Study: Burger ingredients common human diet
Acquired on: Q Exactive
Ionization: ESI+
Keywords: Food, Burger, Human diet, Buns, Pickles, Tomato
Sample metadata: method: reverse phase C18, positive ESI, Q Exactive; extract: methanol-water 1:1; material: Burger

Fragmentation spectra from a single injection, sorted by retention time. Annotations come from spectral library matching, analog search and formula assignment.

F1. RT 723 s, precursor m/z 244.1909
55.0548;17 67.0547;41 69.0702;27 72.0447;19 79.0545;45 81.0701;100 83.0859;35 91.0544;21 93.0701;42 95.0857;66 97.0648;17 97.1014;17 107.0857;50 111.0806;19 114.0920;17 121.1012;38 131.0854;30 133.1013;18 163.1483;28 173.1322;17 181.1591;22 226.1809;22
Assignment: Level 3: related to the [M+H]+ ion of Brassylic acid, O=C(O)CCCCCCCCCCCC(=O)O, with +HN -O (-0.9840 Da). 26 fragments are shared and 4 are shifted. Likely C13H25NO3, observed as [M+H]+. Reads as O replaced by NH (such as acid to amide). The scaffold is a hypothesis.
Peak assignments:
  226.1809 C13H24NO2+ (H2O lost)
  181.1591 C12H21O+ (CH5NO2 lost)
  173.1322 C13H17+ (H9NO3 lost)
  163.1483 C12H19+ (CH7NO3 lost)
  131.0854 C10H11+ (C3H15NO3 lost)
  121.1012 C9H13+ (C4H13NO3 lost)
  114.0920 C6H12NO+ (C7H14O2 lost)
  111.0806 C7H11O+ (C6H15NO2 lost)
  107.0857 C8H11+ (C5H15NO3 lost)
  97.1014 C7H13+ (C6H13NO3 lost)
  97.0648 C6H9O+ (C7H17NO2 lost)
  95.0857 C7H11+ (C6H15NO3 lost)
  93.0701 C7H9+ (C6H17NO3 lost)
  91.0544 C7H7+ (C6H19NO3 lost)
  83.0859 C6H11+ (C7H15NO3 lost)
  81.0701 C6H9+ (C7H17NO3 lost)
  79.0545 C6H7+ (C7H19NO3 lost)
  69.0702 C5H9+ (C8H17NO3 lost)
  67.0547 C5H7+ (C8H19NO3 lost)
  55.0548 C4H7+ (C9H19NO3 lost)

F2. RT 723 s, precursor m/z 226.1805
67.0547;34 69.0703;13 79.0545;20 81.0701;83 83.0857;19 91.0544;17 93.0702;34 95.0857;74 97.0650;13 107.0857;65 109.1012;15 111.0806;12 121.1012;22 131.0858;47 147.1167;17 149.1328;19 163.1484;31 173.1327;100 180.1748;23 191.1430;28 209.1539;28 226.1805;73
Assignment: Ion formula C13H24NO2+; adduct and structure open. (p = 1.00).
Peak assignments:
  226.1805 C13H24NO2+ (precursor)
  209.1539 C13H21O2+ (NH3 lost)
  191.1430 C13H19O+ (H2O + NH3 lost)
  180.1748 C12H22N+ (CH2O2 lost)
  173.1327 C13H17+ (2 H2O + NH3 lost)
  163.1484 C12H19+ (CH5NO2 lost)
  149.1328 C11H17+ (C2H7NO2 lost)
  147.1167 C11H15+ (C2H9NO2 lost)
  131.0858 C10H11+ (C3H13NO2 lost)
  121.1012 C9H13+ (C4H11NO2 lost)
  111.0806 C7H11O+ (C6H13NO lost)
  109.1012 C8H13+ (C5H11NO2 lost)
  107.0857 C8H11+ (C5H13NO2 lost)
  97.0650 C6H9O+ (C7H15NO lost)
  95.0857 C7H11+ (C6H13NO2 lost)
  93.0702 C7H9+ (C6H15NO2 lost)
  91.0544 C7H7+ (C6H17NO2 lost)
  83.0857 C6H11+ (C7H13NO2 lost)
  81.0701 C6H9+ (C7H15NO2 lost)
  79.0545 C6H7+ (C7H17NO2 lost)
  69.0703 C5H9+ (C8H15NO2 lost)
  67.0547 C5H7+ (C8H17NO2 lost)

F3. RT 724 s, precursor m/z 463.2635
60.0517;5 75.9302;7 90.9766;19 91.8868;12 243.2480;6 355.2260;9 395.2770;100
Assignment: Unknown.

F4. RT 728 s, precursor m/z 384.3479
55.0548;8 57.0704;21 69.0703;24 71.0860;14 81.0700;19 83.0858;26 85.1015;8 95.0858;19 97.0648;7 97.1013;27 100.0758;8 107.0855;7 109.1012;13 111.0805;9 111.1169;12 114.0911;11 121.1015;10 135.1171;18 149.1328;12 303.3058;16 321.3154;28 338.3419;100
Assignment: Likely formula C23H45NO3 ([M+H]+, ion C23H46NO3+). (p = 0.96).
Peak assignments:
  338.3419 C22H44NO+ (CH2O2 lost)
  321.3154 C22H41O+ (CH5NO2 lost)
  303.3058 C22H39+ (CH7NO3 lost)
  149.1328 C11H17+
  135.1171 C10H15+
  121.1015 C9H13+
  114.0911 C6H12NO+
  111.1169 C8H15+
  111.0805 C7H11O+
  109.1012 C8H13+
  107.0855 C8H11+
  100.0758 C5H10NO+
  97.1013 C7H13+
  97.0648 C6H9O+
  95.0858 C7H11+
  85.1015 C6H13+
  83.0858 C6H11+
  81.0700 C6H9+
  71.0860 C5H11+
  69.0703 C5H9+
  57.0704 C4H9+
  55.0548 C4H7+
Structure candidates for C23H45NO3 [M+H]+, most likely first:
  23-amino-23-oxotricosanoic acid, NC(=O)CCCCCCCCCCCCCCCCCCCCCC(=O)O: 0.14
  none of these: 0.86

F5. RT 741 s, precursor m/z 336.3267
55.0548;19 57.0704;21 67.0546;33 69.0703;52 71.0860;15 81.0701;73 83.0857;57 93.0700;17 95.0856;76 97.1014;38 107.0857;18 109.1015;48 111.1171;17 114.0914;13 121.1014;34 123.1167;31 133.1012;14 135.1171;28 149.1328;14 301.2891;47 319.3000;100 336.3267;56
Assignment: Likely formula C22H41NO ([M+H]+, ion C22H42NO+). (p = 0.93).
Peak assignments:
  336.3267 C22H42NO+ (precursor)
  319.3000 C22H39O+ (NH3 lost)
  301.2891 C22H37+ (H2O + NH3 lost)
  149.1328 C11H17+ (C11H25NO lost)
  135.1171 C10H15+
  133.1012 C10H13+
  123.1167 C9H15+
  121.1014 C9H13+
  114.0914 C6H12NO+
  111.1171 C8H15+
  109.1015 C8H13+
  107.0857 C8H11+
  97.1014 C7H13+
  95.0856 C7H11+
  93.0700 C7H9+
  83.0857 C6H11+
  81.0701 C6H9+
  71.0860 C5H11+
  69.0703 C5H9+
  67.0546 C5H7+
  57.0704 C4H9+
  55.0548 C4H7+

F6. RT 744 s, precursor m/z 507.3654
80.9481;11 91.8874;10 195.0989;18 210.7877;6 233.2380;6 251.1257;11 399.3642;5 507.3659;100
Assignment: No confident match or formula.

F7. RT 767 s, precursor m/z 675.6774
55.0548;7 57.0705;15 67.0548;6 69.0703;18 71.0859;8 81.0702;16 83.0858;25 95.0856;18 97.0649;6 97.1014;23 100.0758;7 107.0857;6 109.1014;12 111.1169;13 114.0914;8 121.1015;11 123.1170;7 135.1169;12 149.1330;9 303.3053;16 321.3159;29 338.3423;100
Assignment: Ion formula C44H87N2O2+; adduct and structure open. Class: Fatty Acyls. (p = 0.99).
Peak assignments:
  338.3423 C22H44NO+
  321.3159 C22H41O+
  303.3053 C22H39+
  149.1330 C11H17+
  135.1169 C10H15+
  123.1170 C9H15+
  121.1015 C9H13+
  114.0914 C6H12NO+
  111.1169 C8H15+
  109.1014 C8H13+
  107.0857 C8H11+
  100.0758 C5H10NO+
  97.1014 C7H13+
  97.0649 C6H9O+
  95.0856 C7H11+
  83.0858 C6H11+
  81.0702 C6H9+
  71.0859 C5H11+
  69.0703 C5H9+
  67.0548 C5H7+
  57.0705 C4H9+
  55.0548 C4H7+

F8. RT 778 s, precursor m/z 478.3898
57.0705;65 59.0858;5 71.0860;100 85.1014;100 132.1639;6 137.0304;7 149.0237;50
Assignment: Ion formula C29H52NO4+; adduct and structure open. Class: Benzene and substituted derivatives. (p = 0.99).
Peak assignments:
  149.0237 C8H5O3+
  85.1014 C6H13+
  71.0860 C5H11+
  59.0858 C4H11+
  57.0705 C4H9+

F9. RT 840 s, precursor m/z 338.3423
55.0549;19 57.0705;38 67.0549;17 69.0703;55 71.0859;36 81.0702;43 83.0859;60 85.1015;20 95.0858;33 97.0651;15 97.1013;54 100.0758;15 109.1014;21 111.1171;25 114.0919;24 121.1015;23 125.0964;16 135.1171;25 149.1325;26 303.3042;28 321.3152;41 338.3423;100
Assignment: C22H43NO, seen as [M+H]+: FA 22:1 amide. Class: fatty acid amide.
Peak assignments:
  338.3423 C22H44NO+ (precursor)
  321.3152 C22H41O+ (NH3 lost)
  303.3042 C22H39+ (H2O + NH3 lost)
  149.1325 C11H17+ (C11H27NO lost)
  135.1171 C10H15+
  125.0964 C8H13O+
  121.1015 C9H13+
  114.0919 C6H12NO+
  111.1171 C8H15+
  109.1014 C8H13+
  100.0758 C5H10NO+
  97.1013 C7H13+
  97.0651 C6H9O+
  95.0858 C7H11+
  85.1015 C6H13+
  83.0859 C6H11+
  81.0702 C6H9+
  71.0859 C5H11+
  69.0703 C5H9+
  67.0549 C5H7+
  57.0705 C4H9+
  55.0549 C4H7+

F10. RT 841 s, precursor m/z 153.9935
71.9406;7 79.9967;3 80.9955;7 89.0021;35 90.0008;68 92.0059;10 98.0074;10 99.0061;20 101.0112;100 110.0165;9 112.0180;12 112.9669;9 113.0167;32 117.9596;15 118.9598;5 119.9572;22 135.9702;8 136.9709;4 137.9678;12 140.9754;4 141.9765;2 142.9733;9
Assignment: No annotation.

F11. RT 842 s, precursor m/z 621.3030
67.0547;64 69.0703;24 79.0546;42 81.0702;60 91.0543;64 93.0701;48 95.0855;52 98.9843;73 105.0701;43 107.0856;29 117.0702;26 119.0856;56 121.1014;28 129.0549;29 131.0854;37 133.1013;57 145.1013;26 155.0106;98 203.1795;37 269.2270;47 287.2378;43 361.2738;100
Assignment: Lipid LPI 20:4 (C29H49O12P, [M+H]+); chains and positions are not fixed. (p = 0.94).
Peak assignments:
  361.2738 C23H37O3+
  287.2378 C20H31O+
  269.2270 C20H29+
  203.1795 C15H23+
  155.0106 C3H8O5P+
  145.1013 C11H13+
  133.1013 C10H13+
  131.0854 C10H11+
  129.0549 C6H9O3+
  121.1014 C9H13+
  119.0856 C9H11+
  117.0702 C9H9+
  107.0856 C8H11+
  105.0701 C8H9+
  98.9843 H4O4P+
  95.0855 C7H11+
  93.0701 C7H9+
  91.0543 C7H7+
  81.0702 C6H9+
  79.0546 C6H7+
  69.0703 C5H9+
  67.0547 C5H7+

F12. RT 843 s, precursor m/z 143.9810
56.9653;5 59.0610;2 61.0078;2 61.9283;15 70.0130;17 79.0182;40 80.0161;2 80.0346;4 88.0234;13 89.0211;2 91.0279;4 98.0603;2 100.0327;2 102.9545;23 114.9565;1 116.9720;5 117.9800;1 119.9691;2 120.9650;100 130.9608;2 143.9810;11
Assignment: Unassigned.

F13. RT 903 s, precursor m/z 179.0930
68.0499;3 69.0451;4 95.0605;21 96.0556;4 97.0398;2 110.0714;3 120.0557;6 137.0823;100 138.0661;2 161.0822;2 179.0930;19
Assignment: Ion formula C8H11N4O+; adduct and structure open. (p = 1.00).
Peak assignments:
  179.0930 C8H11N4O+ (precursor)
  137.0823 C6H9N4+ (C2H2O lost)
  120.0557 C6H6N3+ (C2H5NO lost)
  96.0556 C4H6N3+ (C4H5NO lost)
  95.0605 C5H7N2+ (C3H4N2O lost)
  69.0451 C3H5N2+ (C5H6N2O lost)
